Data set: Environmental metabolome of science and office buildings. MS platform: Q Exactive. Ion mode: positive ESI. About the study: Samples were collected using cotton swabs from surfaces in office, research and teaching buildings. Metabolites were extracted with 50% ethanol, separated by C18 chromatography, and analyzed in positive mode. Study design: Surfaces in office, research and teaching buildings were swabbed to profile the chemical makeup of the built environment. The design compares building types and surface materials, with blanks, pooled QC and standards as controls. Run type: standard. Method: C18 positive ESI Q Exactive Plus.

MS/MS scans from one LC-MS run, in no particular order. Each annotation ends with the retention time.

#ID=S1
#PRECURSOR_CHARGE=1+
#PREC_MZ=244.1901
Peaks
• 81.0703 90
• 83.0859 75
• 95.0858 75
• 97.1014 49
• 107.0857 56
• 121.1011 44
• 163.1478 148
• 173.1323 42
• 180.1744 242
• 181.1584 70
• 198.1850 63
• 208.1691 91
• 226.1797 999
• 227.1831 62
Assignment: Ion C13H26NO3+, likely [M+H]+ of C13H25NO3; structure open. Class: Fatty Acyls. Confidence 0.99. tR 4.5 min.
Peak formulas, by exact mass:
- m/z 226.1797 C13H24NO2+ loss of H2O
- m/z 208.1691 C13H22NO+ loss of 2 H2O
- m/z 198.1850 C12H24NO+ loss of CH2O2
- m/z 181.1584 C12H21O+ loss of CH5NO2
- m/z 180.1744 C12H22N+ loss of CH2O2 + H2O
- m/z 173.1323 C13H17+ loss of H9NO3
- m/z 163.1478 C12H19+ loss of CH7NO3
- m/z 121.1011 C9H13+
- m/z 107.0857 C8H11+
- m/z 97.1014 C7H13+
- m/z 95.0858 C7H11+
- m/z 83.0859 C6H11+
- m/z 81.0703 C6H9+
Possible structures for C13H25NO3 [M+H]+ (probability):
- 13-amino-13-oxotridecanoic acid, NC(=O)CCCCCCCCCCCC(=O)O (in silico) 0.21
- not listed 0.79

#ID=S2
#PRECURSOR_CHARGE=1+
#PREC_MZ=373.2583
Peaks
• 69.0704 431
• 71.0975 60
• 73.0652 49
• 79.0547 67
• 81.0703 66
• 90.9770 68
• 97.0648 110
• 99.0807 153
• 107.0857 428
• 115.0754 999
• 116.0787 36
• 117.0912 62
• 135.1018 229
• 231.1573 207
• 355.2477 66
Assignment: Ion C20H37O6+, likely [M+H]+ of C20H36O6; structure open. Confidence 0.94. tR 4.8 min.
Peak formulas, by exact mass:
- m/z 355.2477 C20H35O5+ loss of H2O
- m/z 135.1018 C6H15O3+
- m/z 117.0912 C6H13O2+
- m/z 115.0754 C6H11O2+
- m/z 107.0857 C8H11+
- m/z 99.0807 C6H11O+
- m/z 97.0648 C6H9O+
- m/z 81.0703 C6H9+
- m/z 79.0547 C6H7+
- m/z 73.0652 C4H9O+
- m/z 69.0704 C5H9+

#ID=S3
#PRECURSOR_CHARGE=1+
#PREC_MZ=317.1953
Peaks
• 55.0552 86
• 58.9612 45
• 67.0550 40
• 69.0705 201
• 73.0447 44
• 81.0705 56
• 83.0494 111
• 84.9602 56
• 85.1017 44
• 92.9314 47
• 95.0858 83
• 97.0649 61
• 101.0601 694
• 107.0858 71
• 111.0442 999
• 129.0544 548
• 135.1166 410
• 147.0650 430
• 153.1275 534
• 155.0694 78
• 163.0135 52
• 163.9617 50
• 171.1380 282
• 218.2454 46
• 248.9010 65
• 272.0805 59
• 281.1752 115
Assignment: Ion C16H29O6+, likely [M+H]+ of C16H28O6; structure open. Confidence 0.95. tR 5.1 min.
Peak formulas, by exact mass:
- m/z 281.1752 C16H25O4+ loss of 2 H2O
- m/z 171.1380 C10H19O2+
- m/z 153.1275 C10H17O+
- m/z 147.0650 C6H11O4+
- m/z 135.1166 C10H15+
- m/z 129.0544 C6H9O3+
- m/z 111.0442 C6H7O2+
- m/z 107.0858 C8H11+
- m/z 101.0601 C5H9O2+
- m/z 97.0649 C6H9O+
- m/z 95.0858 C7H11+
- m/z 85.1017 C6H13+
- m/z 83.0494 C5H7O+
- m/z 81.0705 C6H9+
- m/z 69.0705 C5H9+
- m/z 67.0550 C5H7+
- m/z 55.0552 C4H7+

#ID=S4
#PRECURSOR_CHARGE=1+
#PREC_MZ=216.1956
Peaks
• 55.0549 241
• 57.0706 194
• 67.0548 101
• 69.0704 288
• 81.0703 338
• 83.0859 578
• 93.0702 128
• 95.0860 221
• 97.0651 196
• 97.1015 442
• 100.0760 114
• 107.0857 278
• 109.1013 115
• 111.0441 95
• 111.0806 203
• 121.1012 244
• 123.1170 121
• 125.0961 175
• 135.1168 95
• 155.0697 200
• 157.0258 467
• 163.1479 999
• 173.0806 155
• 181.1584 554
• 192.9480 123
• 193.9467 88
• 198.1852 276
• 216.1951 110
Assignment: The ion is C12H26NO2+. Confidence 1.00. tR 4.2 min.
Peak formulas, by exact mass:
- m/z 216.1951 precursor
- m/z 198.1852 C12H24NO+ loss of H2O
- m/z 181.1584 C12H21O+ loss of H2O + NH3
- m/z 163.1479 C12H19+ loss of 2 H2O + NH3
- m/z 135.1168 C10H15+ loss of C2H11NO2
- m/z 123.1170 C9H15+ loss of C3H11NO2
- m/z 121.1012 C9H13+ loss of C3H13NO2
- m/z 111.0806 C7H11O+
- m/z 109.1013 C8H13+
- m/z 107.0857 C8H11+
- m/z 100.0760 C5H10NO+
- m/z 97.1015 C7H13+
- m/z 97.0651 C6H9O+
- m/z 95.0860 C7H11+
- m/z 93.0702 C7H9+
- m/z 83.0859 C6H11+
- m/z 81.0703 C6H9+
- m/z 69.0704 C5H9+
- m/z 67.0548 C5H7+
- m/z 57.0706 C4H9+
- m/z 55.0549 C4H7+

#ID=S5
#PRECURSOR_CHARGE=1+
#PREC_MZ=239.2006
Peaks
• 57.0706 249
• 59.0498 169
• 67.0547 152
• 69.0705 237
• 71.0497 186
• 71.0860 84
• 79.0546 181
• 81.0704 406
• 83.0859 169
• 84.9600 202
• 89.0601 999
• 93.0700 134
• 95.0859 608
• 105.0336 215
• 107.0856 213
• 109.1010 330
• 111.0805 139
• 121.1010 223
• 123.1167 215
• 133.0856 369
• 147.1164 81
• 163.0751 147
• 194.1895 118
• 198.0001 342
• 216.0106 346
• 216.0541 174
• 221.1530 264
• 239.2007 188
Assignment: Ion C15H27O2+, likely [M+H]+ of C15H26O2; structure open. Confidence 0.96. tR 4.9 min.
Peak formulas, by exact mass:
- m/z 239.2007 precursor
- m/z 123.1167 C9H15+
- m/z 121.1010 C9H13+
- m/z 111.0805 C7H11O+
- m/z 109.1010 C8H13+
- m/z 107.0856 C8H11+
- m/z 95.0859 C7H11+
- m/z 93.0700 C7H9+
- m/z 83.0859 C6H11+
- m/z 81.0704 C6H9+
- m/z 79.0546 C6H7+
- m/z 71.0860 C5H11+
- m/z 71.0497 C4H7O+
- m/z 69.0705 C5H9+
- m/z 67.0547 C5H7+
- m/z 59.0498 C3H7O+
- m/z 57.0706 C4H9+

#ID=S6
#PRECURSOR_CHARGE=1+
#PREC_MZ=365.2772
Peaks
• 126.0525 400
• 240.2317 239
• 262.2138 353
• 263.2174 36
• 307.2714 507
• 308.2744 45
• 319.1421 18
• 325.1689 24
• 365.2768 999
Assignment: [M+Na]+ of C19H38N2O3: Lauramidopropyl betaine, CCCCCCCCCCCC(=O)NCCC[N+](C)(C)CC(=O)[O-], or an isomer much like it. Confidence 0.93. tR 5.1 min.
Peak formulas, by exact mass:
- m/z 365.2768 precursor
- m/z 307.2714 C17H36N2NaO+ loss of C2H2O2
- m/z 262.2138 C15H29NNaO+
- m/z 240.2317 C15H30NO+
- m/z 126.0525 C4H9NNaO2+
Possible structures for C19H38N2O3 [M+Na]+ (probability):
- Lauramidopropyl betaine, CCCCCCCCCCCC(=O)NCCC[N+](C)(C)CC(=O)[O-] 0.93
- not listed 0.07

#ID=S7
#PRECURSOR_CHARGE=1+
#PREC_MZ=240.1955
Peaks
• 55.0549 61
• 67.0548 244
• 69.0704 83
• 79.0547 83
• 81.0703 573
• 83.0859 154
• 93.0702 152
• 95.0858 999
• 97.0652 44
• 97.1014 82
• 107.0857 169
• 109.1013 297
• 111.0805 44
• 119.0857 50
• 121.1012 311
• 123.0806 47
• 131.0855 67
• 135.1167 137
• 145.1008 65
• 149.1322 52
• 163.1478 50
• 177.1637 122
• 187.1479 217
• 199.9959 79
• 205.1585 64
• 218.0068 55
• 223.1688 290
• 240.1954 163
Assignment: The ion is C14H26NO2+. Confidence 0.99. tR 5.0 min.
Peak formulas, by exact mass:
- m/z 240.1954 precursor
- m/z 223.1688 C14H23O2+ loss of NH3
- m/z 205.1585 C14H21O+ loss of H2O + NH3
- m/z 187.1479 C14H19+ loss of 2 H2O + NH3
- m/z 177.1637 C13H21+ loss of CH5NO2
- m/z 163.1478 C12H19+ loss of C2H7NO2
- m/z 149.1322 C11H17+ loss of C3H9NO2
- m/z 145.1008 C11H13+ loss of C3H13NO2
- m/z 135.1167 C10H15+
- m/z 131.0855 C10H11+
- m/z 123.0806 C8H11O+
- m/z 121.1012 C9H13+
- m/z 119.0857 C9H11+
- m/z 111.0805 C7H11O+
- m/z 109.1013 C8H13+
- m/z 107.0857 C8H11+
- m/z 97.1014 C7H13+
- m/z 97.0652 C6H9O+
- m/z 95.0858 C7H11+
- m/z 93.0702 C7H9+
- m/z 83.0859 C6H11+
- m/z 81.0703 C6H9+
- m/z 79.0547 C6H7+
- m/z 69.0704 C5H9+
- m/z 67.0548 C5H7+
- m/z 55.0549 C4H7+

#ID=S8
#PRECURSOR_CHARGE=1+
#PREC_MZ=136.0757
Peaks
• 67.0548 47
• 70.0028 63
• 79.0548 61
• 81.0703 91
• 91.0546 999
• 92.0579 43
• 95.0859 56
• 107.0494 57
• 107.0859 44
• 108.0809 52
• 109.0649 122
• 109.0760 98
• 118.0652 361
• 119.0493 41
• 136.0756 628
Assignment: The ion is C8H10NO+. Confidence 1.00. tR 4.4 min.
Peak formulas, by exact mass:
- m/z 136.0756 precursor
- m/z 119.0493 C8H7O+ loss of NH3
- m/z 118.0652 C8H8N+ loss of H2O
- m/z 109.0649 C7H9O+ loss of HCN
- m/z 108.0809 C7H10N+ loss of CO
- m/z 107.0494 C7H7O+ loss of CH3N
- m/z 91.0546 C7H7+ loss of CH3NO
- m/z 81.0703 C6H9+ loss of C2HNO
- m/z 79.0548 C6H7+ loss of C2H3NO
- m/z 67.0548 C5H7+ loss of C3H3NO

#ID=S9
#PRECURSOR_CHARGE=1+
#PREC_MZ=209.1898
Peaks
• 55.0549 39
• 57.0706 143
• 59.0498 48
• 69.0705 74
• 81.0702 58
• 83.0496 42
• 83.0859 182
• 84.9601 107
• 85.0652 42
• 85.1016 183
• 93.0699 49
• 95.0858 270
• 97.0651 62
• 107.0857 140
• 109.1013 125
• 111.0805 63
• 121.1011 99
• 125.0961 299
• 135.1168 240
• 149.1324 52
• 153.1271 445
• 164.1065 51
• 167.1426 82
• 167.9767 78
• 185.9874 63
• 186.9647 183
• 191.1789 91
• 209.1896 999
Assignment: The ion is C14H25O+. Confidence 1.00. tR 5.5 min.
Peak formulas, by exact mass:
- m/z 209.1896 precursor
- m/z 191.1789 C14H23+ loss of H2O
- m/z 167.1426 C11H19O+ loss of C3H6
- m/z 153.1271 C10H17O+ loss of C4H8
- m/z 149.1324 C11H17+ loss of C3H8O
- m/z 135.1168 C10H15+ loss of C4H10O
- m/z 125.0961 C8H13O+ loss of C6H12
- m/z 121.1011 C9H13+ loss of C5H12O
- m/z 111.0805 C7H11O+ loss of C7H14
- m/z 109.1013 C8H13+
- m/z 107.0857 C8H11+
- m/z 97.0651 C6H9O+
- m/z 95.0858 C7H11+
- m/z 93.0699 C7H9+
- m/z 85.1016 C6H13+
- m/z 85.0652 C5H9O+
- m/z 83.0859 C6H11+
- m/z 83.0496 C5H7O+
- m/z 81.0702 C6H9+
- m/z 69.0705 C5H9+
- m/z 59.0498 C3H7O+
- m/z 57.0706 C4H9+
- m/z 55.0549 C4H7+
Possible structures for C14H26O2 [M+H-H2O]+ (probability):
- 2,4,7,9-Tetramethyl-5-decyne-4,7-diol, CC(C)CC(C)(O)C#CC(C)(O)CC(C)C 0.30
- not listed 0.70

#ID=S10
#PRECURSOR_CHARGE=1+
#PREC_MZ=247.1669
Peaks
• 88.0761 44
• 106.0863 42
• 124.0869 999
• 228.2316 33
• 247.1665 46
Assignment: The ion is C12H19N6+. Confidence 0.97. tR 4.6 min.
Peak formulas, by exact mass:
- m/z 247.1665 precursor
- m/z 124.0869 C6H10N3+

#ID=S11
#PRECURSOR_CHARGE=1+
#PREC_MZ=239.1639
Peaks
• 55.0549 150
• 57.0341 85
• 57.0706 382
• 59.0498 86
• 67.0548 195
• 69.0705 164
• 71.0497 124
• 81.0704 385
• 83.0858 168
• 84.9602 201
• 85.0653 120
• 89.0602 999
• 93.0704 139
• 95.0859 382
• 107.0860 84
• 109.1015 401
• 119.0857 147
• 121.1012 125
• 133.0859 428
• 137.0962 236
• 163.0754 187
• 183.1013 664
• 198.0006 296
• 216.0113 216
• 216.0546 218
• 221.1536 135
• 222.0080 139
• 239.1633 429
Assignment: The ion is C14H23O3+. Confidence 1.00. tR 5.0 min.
Peak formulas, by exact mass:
- m/z 239.1633 precursor
- m/z 221.1536 C14H21O2+ loss of H2O
- m/z 183.1013 C10H15O3+ loss of C4H8
- m/z 137.0962 C9H13O+
- m/z 121.1012 C9H13+
- m/z 119.0857 C9H11+
- m/z 109.1015 C8H13+
- m/z 107.0860 C8H11+
- m/z 95.0859 C7H11+
- m/z 93.0704 C7H9+
- m/z 85.0653 C5H9O+
- m/z 83.0858 C6H11+
- m/z 81.0704 C6H9+
- m/z 71.0497 C4H7O+
- m/z 69.0705 C5H9+
- m/z 67.0548 C5H7+
- m/z 59.0498 C3H7O+
- m/z 57.0706 C4H9+
- m/z 57.0341 C3H5O+
- m/z 55.0549 C4H7+

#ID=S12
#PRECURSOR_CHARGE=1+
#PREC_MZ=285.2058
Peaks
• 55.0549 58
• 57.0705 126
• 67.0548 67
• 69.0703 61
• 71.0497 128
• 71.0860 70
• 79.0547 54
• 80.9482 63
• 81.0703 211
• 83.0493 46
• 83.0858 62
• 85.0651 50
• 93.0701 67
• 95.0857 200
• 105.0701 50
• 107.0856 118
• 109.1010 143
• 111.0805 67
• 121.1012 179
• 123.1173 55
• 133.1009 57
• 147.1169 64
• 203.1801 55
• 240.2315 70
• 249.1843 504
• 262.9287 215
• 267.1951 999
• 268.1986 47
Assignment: Ion C16H29O4+, likely [M+H]+ of C16H28O4; structure open. Confidence 0.78. tR 5.4 min.
Peak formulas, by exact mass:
- m/z 267.1951 C16H27O3+ loss of H2O
- m/z 249.1843 C16H25O2+ loss of 2 H2O
- m/z 203.1801 C15H23+ loss of CH6O4
- m/z 147.1169 C11H15+
- m/z 133.1009 C10H13+
- m/z 123.1173 C9H15+
- m/z 121.1012 C9H13+
- m/z 111.0805 C7H11O+
- m/z 109.1010 C8H13+
- m/z 107.0856 C8H11+
- m/z 105.0701 C8H9+
- m/z 95.0857 C7H11+
- m/z 93.0701 C7H9+
- m/z 85.0651 C5H9O+
- m/z 83.0858 C6H11+
- m/z 83.0493 C5H7O+
- m/z 81.0703 C6H9+
- m/z 79.0547 C6H7+
- m/z 71.0860 C5H11+
- m/z 71.0497 C4H7O+
- m/z 69.0703 C5H9+
- m/z 67.0548 C5H7+
- m/z 57.0705 C4H9+
- m/z 55.0549 C4H7+

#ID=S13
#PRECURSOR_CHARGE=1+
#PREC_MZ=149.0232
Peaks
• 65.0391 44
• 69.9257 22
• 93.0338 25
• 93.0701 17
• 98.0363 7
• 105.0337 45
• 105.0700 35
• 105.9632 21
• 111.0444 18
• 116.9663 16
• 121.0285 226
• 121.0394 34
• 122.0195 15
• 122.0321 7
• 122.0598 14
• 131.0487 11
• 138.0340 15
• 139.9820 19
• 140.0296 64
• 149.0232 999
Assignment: The ion is C8H5O3+. May be an in-source fragment. Confidence 1.00. tR 5.2 min.
Peak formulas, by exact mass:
- m/z 149.0232 precursor
- m/z 121.0285 C7H5O2+ loss of CO
- m/z 105.0337 C7H5O+ loss of CO2
- m/z 93.0338 C6H5O+ loss of C2O2
- m/z 65.0391 C5H5+ loss of C3O3

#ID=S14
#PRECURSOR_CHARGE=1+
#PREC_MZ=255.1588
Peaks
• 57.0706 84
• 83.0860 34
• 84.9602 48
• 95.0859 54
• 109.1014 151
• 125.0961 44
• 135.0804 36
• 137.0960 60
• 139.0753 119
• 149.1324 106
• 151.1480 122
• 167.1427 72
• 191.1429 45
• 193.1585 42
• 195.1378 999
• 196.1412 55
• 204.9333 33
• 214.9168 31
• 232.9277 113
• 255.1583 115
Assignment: Ion C14H23O4+, likely [M+H]+ of C14H22O4; structure open. Confidence 0.89. tR 4.9 min.
Peak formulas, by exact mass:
- m/z 255.1583 precursor
- m/z 195.1378 C12H19O2+ loss of C2H4O2
- m/z 193.1585 C13H21O+ loss of CH2O3
- m/z 191.1429 C13H19O+ loss of CH2O2 + H2O
- m/z 167.1427 C11H19O+ loss of C3H4O3
- m/z 151.1480 C11H19+
- m/z 149.1324 C11H17+
- m/z 139.0753 C8H11O2+
- m/z 137.0960 C9H13O+
- m/z 125.0961 C8H13O+
- m/z 109.1014 C8H13+
- m/z 95.0859 C7H11+
- m/z 57.0706 C4H9+

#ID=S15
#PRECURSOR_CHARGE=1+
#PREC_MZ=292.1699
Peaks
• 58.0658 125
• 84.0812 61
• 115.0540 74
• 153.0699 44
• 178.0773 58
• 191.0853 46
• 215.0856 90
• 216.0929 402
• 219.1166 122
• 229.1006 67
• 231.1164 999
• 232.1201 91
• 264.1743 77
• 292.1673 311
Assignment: Ion C20H22NO+, likely [M+H]+ of C20H21NO; structure open. Confidence 0.85. tR 4.6 min.
Peak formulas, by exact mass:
- m/z 292.1673 precursor
- m/z 264.1743 C19H22N+ loss of CO
- m/z 231.1164 C18H15+ loss of C2H7NO
- m/z 229.1006 C18H13+ loss of C2H9NO
- m/z 219.1166 C17H15+ loss of C3H7NO
- m/z 216.0929 C17H12+•
- m/z 215.0856 C17H11+ loss of C3H11NO
- m/z 191.0853 C15H11+
- m/z 153.0699 C12H9+
- m/z 115.0540 C9H7+
- m/z 84.0812 C5H10N+
- m/z 58.0658 C3H8N+
Possible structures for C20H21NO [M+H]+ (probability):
- Cyclobenzaprine N-Oxide, C[N+](C)([O-])CCC=C1c2ccccc2C=Cc2ccccc21 0.44
- CN(CO)CCC=C1c2ccccc2C=Cc2ccccc21 0.06
- not listed 0.50

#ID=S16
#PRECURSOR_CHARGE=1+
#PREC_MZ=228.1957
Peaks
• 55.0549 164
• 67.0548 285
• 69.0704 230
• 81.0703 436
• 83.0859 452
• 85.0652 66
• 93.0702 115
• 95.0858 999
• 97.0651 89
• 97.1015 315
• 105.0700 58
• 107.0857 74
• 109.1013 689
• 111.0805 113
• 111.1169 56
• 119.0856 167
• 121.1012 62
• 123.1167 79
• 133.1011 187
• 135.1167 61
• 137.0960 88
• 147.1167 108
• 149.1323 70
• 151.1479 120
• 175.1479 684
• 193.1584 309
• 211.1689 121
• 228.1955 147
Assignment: The ion is C13H26NO2+. Confidence 1.00. tR 5.0 min.
Peak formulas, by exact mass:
- m/z 228.1955 precursor
- m/z 211.1689 C13H23O2+ loss of NH3
- m/z 193.1584 C13H21O+ loss of H2O + NH3
- m/z 175.1479 C13H19+ loss of 2 H2O + NH3
- m/z 151.1479 C11H19+ loss of C2H7NO2
- m/z 149.1323 C11H17+ loss of C2H9NO2
- m/z 147.1167 C11H15+ loss of C2H11NO2
- m/z 135.1167 C10H15+ loss of C3H11NO2
- m/z 133.1011 C10H13+ loss of C3H13NO2
- m/z 123.1167 C9H15+
- m/z 121.1012 C9H13+
- m/z 119.0856 C9H11+
- m/z 111.1169 C8H15+
- m/z 111.0805 C7H11O+
- m/z 109.1013 C8H13+
- m/z 107.0857 C8H11+
- m/z 105.0700 C8H9+
- m/z 97.1015 C7H13+
- m/z 97.0651 C6H9O+
- m/z 95.0858 C7H11+
- m/z 93.0702 C7H9+
- m/z 85.0652 C5H9O+
- m/z 83.0859 C6H11+
- m/z 81.0703 C6H9+
- m/z 69.0704 C5H9+
- m/z 67.0548 C5H7+
- m/z 55.0549 C4H7+

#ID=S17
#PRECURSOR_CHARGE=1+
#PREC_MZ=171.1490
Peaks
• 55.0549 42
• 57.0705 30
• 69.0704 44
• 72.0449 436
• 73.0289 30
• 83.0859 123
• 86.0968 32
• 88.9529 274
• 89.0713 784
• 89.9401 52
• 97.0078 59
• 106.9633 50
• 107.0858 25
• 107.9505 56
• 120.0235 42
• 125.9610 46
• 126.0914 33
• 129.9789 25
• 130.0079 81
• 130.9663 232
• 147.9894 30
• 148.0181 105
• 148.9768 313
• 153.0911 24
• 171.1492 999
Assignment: The ion is C9H19N2O+. Confidence 0.96. tR 5.1 min.
Peak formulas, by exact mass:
- m/z 171.1492 precursor
- m/z 126.0914 C7H12NO+ loss of C2H7N
- m/z 89.0713 C3H9N2O+ loss of C6H10
- m/z 86.0968 C5H12N+ loss of C4H7NO
- m/z 83.0859 C6H11+ loss of C3H8N2O
- m/z 72.0449 C3H6NO+ loss of C6H13N
- m/z 69.0704 C5H9+
- m/z 55.0549 C4H7+
Possible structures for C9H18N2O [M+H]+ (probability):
- 3-Cyclohexyl-1,1-dimethylurea, CN(C)C(=O)NC1CCCCC1 0.37
- not listed 0.63
